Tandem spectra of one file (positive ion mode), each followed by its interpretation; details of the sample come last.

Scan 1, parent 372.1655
strong (>30%): 88.0399 95.0861 [C7H11+] 175.1119 [C12H15O+] 203.1068 [C13H15O2+] 337.1282 354.1916
medium (5-30%): 119.0858 [C9H11+] 133.1012 147.0806 [C10H11O+] 155.1067 [C9H15O2+] 157.1012 [C12H13+] 173.0961 [C12H13O+] 179.1065 [C11H15O2+] 202.1226 [C13H16NO+] 207.1381 [C13H19O2+] 217.1222 [C14H17O2+] 231.1016 [C14H15O3+] 234.1492 [C14H20NO2+] 235.1327 [C14H19O3+] 245.1174 [C15H17O3+] 259.0969 [C15H15O4+] 262.1442 [C15H20NO3+] 263.1278 [C15H19O4+] 273.1122 [C16H17O4+ (loss of CH9NO4)] 277.1075 [C15H17O5+ (loss of C2H9NO3)] 291.1229 [C16H19O5+ (loss of CH7NO3)] 294.1698 309.0972 [C15H17O7+ (loss of C2H9NO)] 309.1333 319.1175 319.1543 322.1652 323.1130 [C16H19O7+ (loss of CH7NO)] 337.0911 337.1647 355.1389
Result: The ion is C17H26NO8+. Estimated probability 0.99. RT = 4.2 min

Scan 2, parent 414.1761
strong (>30%): 287.1284 [C17H19O4+] 315.1231 [C18H19O5+ (loss of CH9NO4)] 333.1339 [C18H21O6+ (loss of CH7NO3)] 351.1448 [C18H23O7+ (loss of CH5NO2)] 361.1286 [C19H21O7+ (loss of 2 H2O + NH3)] 379.1393 [C19H23O8+ (loss of H2O + NH3)] 397.1513 [C19H25O9+ (loss of NH3)]
medium (5-30%): 199.1118 [C14H15O+] 213.0918 [C14H13O2+] 215.1069 [C14H15O2+] 227.1071 [C15H15O2+] 229.1228 [C15H17O2+] 231.1014 [C14H15O3+] 241.0862 241.1230 [C16H17O2+] 245.1172 [C15H17O3+] 255.1022 [C16H15O3+] 257.1173 [C16H17O3+] 259.0967 269.1181 [C17H17O3+] 271.1335 [C17H19O3+] 273.1126 [C16H17O4+] 283.0972 [C17H15O4+] 291.1234 [C16H19O5+] 301.1076 [C17H17O5+] 305.1389 [C17H21O5+] 319.1184 [C17H19O6+ (loss of C2H9NO3)] 333.0976 [C17H17O7+ (loss of C2H11NO2)] 337.1292 [C17H21O7+ (loss of C2H7NO2)] 343.1177 343.1552 347.1139 [C18H19O7+ (loss of CH9NO2)] 351.1067 361.1663 365.1245 [C18H21O8+ (loss of CH7NO)] 379.1009
Result: Likely formula C19H24O9 ([M+NH4]+, ion C19H28NO9+). Estimated probability 0.98. RT = 4.3 min

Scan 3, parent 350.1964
strong (>30%): 350.1970 [C19H28NO5+ (precursor)]
medium (5-30%): 124.0760 [C7H10NO+] 290.1753 [C17H24NO3+ (loss of C2H4O2)]
weak (<5%): 79.0550 [C6H7+] 81.0706 [C6H9+] 91.0547 [C7H7+] 93.0705 [C7H9+] 95.0498 [C6H7O+] 105.0704 [C8H9+] 107.0860 [C8H11+] 108.0813 [C7H10N+] 109.0651 [C7H9O+] 117.0701 [C9H9+] 119.0861 [C9H11+] 120.0809 [C8H10N+] 123.0806 [C8H11O+] 125.0598 [C7H9O2+] 131.0858 [C10H11+] 136.0759 [C8H10NO+] 145.1013 149.0965 [C10H13O+] 173.0962 [C12H13O+] 178.1228 [C11H16NO+] 269.1012 270.1853 [C18H24NO+ (loss of CH4O4)] 272.1654 [C17H22NO2+ (loss of C2H6O3)] 286.1118 288.1939 296.1644 304.1229 304.1528 318.1343 332.1154 332.1509 332.1868 [C19H26NO4+ (loss of H2O)] 333.1395
Result: The ion is C19H28NO5+. Estimated probability 1.00. RT = 4.2 min

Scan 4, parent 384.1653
strong (>30%): 257.1173 [C16H17O3+] 285.1126 [C17H17O4+ (loss of CH9NO4)] 303.1232 [C17H19O5+ (loss of CH7NO3)] 321.1342 [C17H21O6+ (loss of CH5NO2)] 331.1182 [C18H19O6+ (loss of 2 H2O + NH3)] 349.1289 [C18H21O7+ (loss of H2O + NH3)] 367.1381 384.1658 [C18H26NO8+ (precursor)]
medium (5-30%): 109.0653 [C7H9O+] 157.1012 [C12H13+] 171.1166 [C13H15+] 201.0919 [C13H13O2+] 215.1071 [C14H15O2+] 217.1225 [C14H17O2+] 229.0862 229.1225 [C15H17O2+] 243.1021 [C15H15O3+] 245.1167 259.1328 [C16H19O3+] 261.1129 [C15H17O4+] 271.0968 [C16H15O4+] 275.1284 [C16H19O4+] 285.1485 289.1079 [C16H17O5+ (loss of C2H9NO3)] 303.1593 306.0993 307.1199 313.1070 331.1549 334.1300 [C17H20NO6+ (loss of CH6O2)] 335.1128 [C17H19O7+ (loss of CH7NO)] 349.0909 349.1656 352.1391 366.1196 366.1566 [C18H24NO7+ (loss of H2O)]
Result: The ion is C18H26NO8+. Estimated probability 1.00. RT = 4.2 min

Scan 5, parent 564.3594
strong (>30%): 89.0604 [C4H9O2+] 133.0862
medium (5-30%): 87.0447 [C4H7O2+] 177.1124 [C8H17O4+] 547.3347 [C24H51O13+ (loss of NH3)]
weak (<5%): 95.0498 107.0712 111.0448 117.0918 [C6H13O2+] 131.0705 [C6H11O3+] 151.0759 165.0547 175.0970 [C8H15O4+] 221.1379 283.1748 503.3051 529.1711 547.1905
Result: [M+NH4]+, C24H50O13, OCCOCCOCCOCCOCCOCCOCCOCCOCCOCCOCCOCCO, dodecaethylene glycol [level 2]. RT = 4.4 min

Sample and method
Source given for the study: environmental samples
Mass spectrometer: Q Exactive
Preparation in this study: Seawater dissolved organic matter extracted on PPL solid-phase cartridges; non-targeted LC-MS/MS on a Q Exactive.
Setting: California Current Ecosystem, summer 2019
Extract: PPL solid-phase extraction
Material: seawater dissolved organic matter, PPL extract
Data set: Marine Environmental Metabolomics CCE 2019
